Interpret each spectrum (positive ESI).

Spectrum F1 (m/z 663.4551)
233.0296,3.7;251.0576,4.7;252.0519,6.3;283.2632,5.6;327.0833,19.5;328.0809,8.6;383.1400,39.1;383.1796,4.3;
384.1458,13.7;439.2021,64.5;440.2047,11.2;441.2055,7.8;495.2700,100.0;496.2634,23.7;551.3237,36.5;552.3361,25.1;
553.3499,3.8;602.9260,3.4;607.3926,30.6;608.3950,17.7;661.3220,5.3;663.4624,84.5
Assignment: Level 2: Tris(2,4-di-tert-butylphenyl)phosphate | C42H63O4P | [M+H]+ | C(C)(C)(C)c1ccc(OP(=O)(Oc2ccc(C(C)(C)C)cc2C(C)(C)C)Oc2ccc(C(C)(C)C)cc2C(C)(C)C)c(C(C)(C)C)c1. (Organic phosphoric acids and derivatives). Retention time: 9.8 min.
Peak assignments: 608.3950: C38H57O4P+•; 607.3926: C38H56O4P+ (C4H8 lost); 552.3361: C34H49O4P+•; 439.2021: C26H32O4P+; 383.1400: C22H24O4P+

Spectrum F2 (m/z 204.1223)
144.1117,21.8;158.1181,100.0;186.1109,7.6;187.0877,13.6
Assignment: Ion formula C9H18NO4+; adduct and structure open. Likely class: Carboxylic acids and derivatives. Retention time: 2.8 min.
Peak assignments: 186.1109: C9H16NO3+ (H2O lost); 158.1181: C8H16NO2+ (CH2O2 lost)

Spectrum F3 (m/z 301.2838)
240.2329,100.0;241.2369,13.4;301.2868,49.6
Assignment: Ion C17H37N2O2+, likely [M+H]+ of C17H36N2O2; structure open. Retention time: 4.7 min.
Peak assignments: 301.2868: C17H37N2O2+ (precursor); 240.2329: C15H30NO+ (C2H7NO lost)
Ranked candidates for C17H36N2O2 [M+H]+: lauramidopropyl dimethylamine oxide, CCCCCCCCCCCC(=O)NCCC[N+](C)(C)[O-]: 0.35; N-[3-(2-hydroxyethylamino)propyl]dodecanamide, CCCCCCCCCCCC(=O)NCCCNCCO: 0.05; other: 0.60

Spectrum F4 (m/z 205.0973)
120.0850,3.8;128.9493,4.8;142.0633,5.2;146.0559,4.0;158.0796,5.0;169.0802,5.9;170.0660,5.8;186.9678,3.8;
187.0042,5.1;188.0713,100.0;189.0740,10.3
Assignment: Ion C11H13N2O2+, likely [M+H]+ of C11H12N2O2; structure open. Retention time: 1.7 min.
Peak assignments: 188.0713: C11H10NO2+ (NH3 lost)
Ranked candidates for C11H12N2O2 [M+H]+: Tryptophan, NC(Cc1c[nH]c2ccccc12)C(=O)O: 0.44; other: 0.56

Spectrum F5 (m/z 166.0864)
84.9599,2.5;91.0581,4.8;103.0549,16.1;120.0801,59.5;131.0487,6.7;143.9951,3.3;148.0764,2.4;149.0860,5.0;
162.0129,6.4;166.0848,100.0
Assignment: Best structure, with high confidence: Phenylalanine, NC(Cc1ccccc1)C(=O)O (C9H11NO2, [M+H]+). Likely class: Carboxylic acids and derivatives. Retention time: 0.9 min.
Peak assignments: 166.0848: C9H12NO2+ (precursor); 148.0764: C9H10NO+ (H2O lost); 131.0487: C9H7O+ (H2O + NH3 lost); 120.0801: C8H10N+ phenylalanine immonium; 103.0549: C8H7+ (CH5NO2 lost)
Ranked candidates for C9H11NO2 [M+H]+: Phenylalanine, NC(Cc1ccccc1)C(=O)O: 0.92; other: 0.08

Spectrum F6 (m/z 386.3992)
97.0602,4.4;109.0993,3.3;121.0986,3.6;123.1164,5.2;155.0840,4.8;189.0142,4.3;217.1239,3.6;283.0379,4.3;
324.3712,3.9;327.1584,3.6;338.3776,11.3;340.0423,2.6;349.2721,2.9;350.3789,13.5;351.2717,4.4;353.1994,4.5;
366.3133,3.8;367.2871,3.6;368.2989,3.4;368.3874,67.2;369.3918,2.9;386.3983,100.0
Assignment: Ion formula C24H52NO2+; adduct and structure open. Retention time: 7.0 min.
Peak assignments: 386.3983: C24H52NO2+ (precursor); 368.3874: C24H50NO+ (H2O lost); 350.3789: C24H48N+ (2 H2O lost); 338.3776: C23H48N+ (CH4O2 lost); 123.1164: C9H15+

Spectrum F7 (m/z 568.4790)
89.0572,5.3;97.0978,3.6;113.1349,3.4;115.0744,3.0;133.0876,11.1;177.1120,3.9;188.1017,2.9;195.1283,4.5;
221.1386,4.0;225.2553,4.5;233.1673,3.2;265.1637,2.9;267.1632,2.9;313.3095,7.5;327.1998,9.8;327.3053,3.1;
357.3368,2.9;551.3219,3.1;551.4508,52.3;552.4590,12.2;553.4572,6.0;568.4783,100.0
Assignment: Ion formula C30H66NO8+; adduct and structure open. Likely class: Organooxygen compounds. Retention time: 7.8 min.
Peak assignments: 568.4783: C30H66NO8+ (precursor); 551.4508: C30H63O8+ (NH3 lost); 327.1998: C14H31O8+; 265.1637: C12H25O6+; 115.0744: C6H11O2+

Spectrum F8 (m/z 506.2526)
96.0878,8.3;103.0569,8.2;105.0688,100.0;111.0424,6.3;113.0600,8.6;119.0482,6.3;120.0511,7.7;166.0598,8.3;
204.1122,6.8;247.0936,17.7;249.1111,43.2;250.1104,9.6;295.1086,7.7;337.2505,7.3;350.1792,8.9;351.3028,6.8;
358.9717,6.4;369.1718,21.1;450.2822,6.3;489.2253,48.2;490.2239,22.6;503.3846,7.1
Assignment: Ion formula C30H36NO6+; adduct and structure open. Retention time: 6.9 min.
Peak assignments: 490.2239: C29H32NO6+ (CH4 lost); 489.2253: C30H33O6+ (NH3 lost); 337.2505: C24H33O+; 249.1111: C14H17O4+; 119.0482: C8H7O+; 113.0600: C6H9O2+; 105.0688: C8H9+

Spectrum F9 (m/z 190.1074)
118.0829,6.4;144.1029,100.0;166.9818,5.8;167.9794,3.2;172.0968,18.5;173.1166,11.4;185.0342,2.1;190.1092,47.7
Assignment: Ion formula C8H16NO4+; adduct and structure open. Likely class: Carboxylic acids and derivatives. Retention time: 2.2 min.
Peak assignments: 190.1092: C8H16NO4+ (precursor); 172.0968: C8H14NO3+ (H2O lost); 144.1029: C7H14NO2+ (CH2O2 lost)

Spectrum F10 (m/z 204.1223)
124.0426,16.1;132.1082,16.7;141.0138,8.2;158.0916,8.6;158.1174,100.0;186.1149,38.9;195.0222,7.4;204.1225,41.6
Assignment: Ion formula C9H18NO4+; adduct and structure open. Retention time: 2.7 min.
Peak assignments: 204.1225: C9H18NO4+ (precursor); 158.1174: C8H16NO2+ (CH2O2 lost)

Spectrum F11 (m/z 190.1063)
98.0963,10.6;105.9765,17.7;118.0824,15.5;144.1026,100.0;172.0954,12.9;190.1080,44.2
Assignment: Ion formula C8H16NO4+; adduct and structure open. Likely class: Carboxylic acids and derivatives. Retention time: 2.2 min.
Peak assignments: 190.1080: C8H16NO4+ (precursor); 172.0954: C8H14NO3+ (H2O lost); 144.1026: C7H14NO2+ (CH2O2 lost); 98.0963: C6H12N+ (C2H4O4 lost)

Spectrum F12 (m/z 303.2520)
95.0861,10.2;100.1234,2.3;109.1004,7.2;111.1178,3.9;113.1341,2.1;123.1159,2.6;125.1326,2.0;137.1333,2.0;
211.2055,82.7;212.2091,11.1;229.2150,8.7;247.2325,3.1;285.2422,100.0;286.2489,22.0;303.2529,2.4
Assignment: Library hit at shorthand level: MG 14:0 | C17H34O4 | [M+H]+. (monoacylglycerol). Retention time: 6.5 min.
Peak assignments: 303.2529: C17H35O4+ (precursor); 285.2422: C17H33O3+ (H2O lost); 229.2150: C14H29O2+ (C3H6O2 lost); 211.2055: C14H27O+ (C3H8O3 lost); 137.1333: C10H17+; 123.1159: C9H15+; 111.1178: C8H15+; 109.1004: C8H13+; 95.0861: C7H11+

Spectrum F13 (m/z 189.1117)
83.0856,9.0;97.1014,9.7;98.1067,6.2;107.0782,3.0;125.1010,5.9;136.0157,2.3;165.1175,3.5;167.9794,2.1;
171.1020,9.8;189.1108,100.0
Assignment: Ion C9H17O4+, likely [M+H]+ of C9H16O4; structure open. Likely class: Fatty Acyls. Retention time: 3.2 min.
Peak assignments: 189.1108: C9H17O4+ (precursor); 171.1020: C9H15O3+ (H2O lost); 97.1014: C7H13+ (C2H4O4 lost); 83.0856: C6H11+
Ranked candidates for C9H16O4 [M+H]+: Azelaic acid, O=C(O)CCCCCCCC(=O)O: 0.35; other: 0.65

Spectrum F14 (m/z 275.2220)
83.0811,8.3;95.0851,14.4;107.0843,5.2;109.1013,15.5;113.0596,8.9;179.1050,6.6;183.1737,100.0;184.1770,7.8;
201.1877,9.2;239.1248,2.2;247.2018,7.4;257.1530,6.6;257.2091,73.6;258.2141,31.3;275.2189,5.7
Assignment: [M+H]+ of MG 12:0, C15H30O4. Retention time: 5.7 min.
Peak assignments: 275.2189: C15H31O4+ (precursor); 257.2091: C15H29O3+ (H2O lost); 183.1737: C12H23O+ (C3H8O3 lost); 113.0596: C6H9O2+; 109.1013: C8H13+; 107.0843: C8H11+; 95.0851: C7H11+

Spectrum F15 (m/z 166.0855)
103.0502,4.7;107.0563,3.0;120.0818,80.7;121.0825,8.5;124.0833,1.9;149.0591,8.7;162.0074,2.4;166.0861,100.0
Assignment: Best structure, with high confidence: Phenylalanine, NC(Cc1ccccc1)C(=O)O (C9H11NO2, [M+H]+). Likely class: Carboxylic acids and derivatives. Retention time: 0.9 min.
Peak assignments: 166.0861: C9H12NO2+ (precursor); 149.0591: C9H9O2+ (NH3 lost); 120.0818: C8H10N+ phenylalanine immonium
Ranked candidates for C9H11NO2 [M+H]+: Phenylalanine, NC(Cc1ccccc1)C(=O)O: 0.93; other: 0.07

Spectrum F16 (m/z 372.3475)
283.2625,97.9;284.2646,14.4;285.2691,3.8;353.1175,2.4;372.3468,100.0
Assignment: Ion formula C22H46NO3+; adduct and structure open. Retention time: 6.1 min.
Peak assignments: 372.3468: C22H46NO3+ (precursor); 283.2625: C18H35O2+ (C4H11NO lost)

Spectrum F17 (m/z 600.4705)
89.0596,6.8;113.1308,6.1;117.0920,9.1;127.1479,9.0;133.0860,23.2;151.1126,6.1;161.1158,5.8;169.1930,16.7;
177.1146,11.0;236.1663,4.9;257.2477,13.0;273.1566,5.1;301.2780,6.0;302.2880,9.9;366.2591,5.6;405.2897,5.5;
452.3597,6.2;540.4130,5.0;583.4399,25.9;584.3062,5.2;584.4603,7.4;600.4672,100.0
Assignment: Ion formula C30H66NO10+; adduct and structure open. Retention time: 6.6 min.
Peak assignments: 600.4672: C30H66NO10+ (precursor); 583.4399: C30H63O10+ (NH3 lost); 540.4130: C27H58NO9+ (C3H8O lost); 452.3597: C23H50NO7+; 301.2780: C21H35N+•; 257.2477: C16H33O2+; 177.1146: C11H15NO+•; 161.1158: C8H17O3+; 151.1126: C10H15O+; 133.0860: C6H13O3+; 127.1479: C9H19+; 117.0920: C6H13O2+; 89.0596: C4H9O2+

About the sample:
Species: Homo sapiens
MS platform: maXis
Preparation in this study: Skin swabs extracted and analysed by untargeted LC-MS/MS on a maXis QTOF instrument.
Clinical group: healthy
Material: skin swab
Study: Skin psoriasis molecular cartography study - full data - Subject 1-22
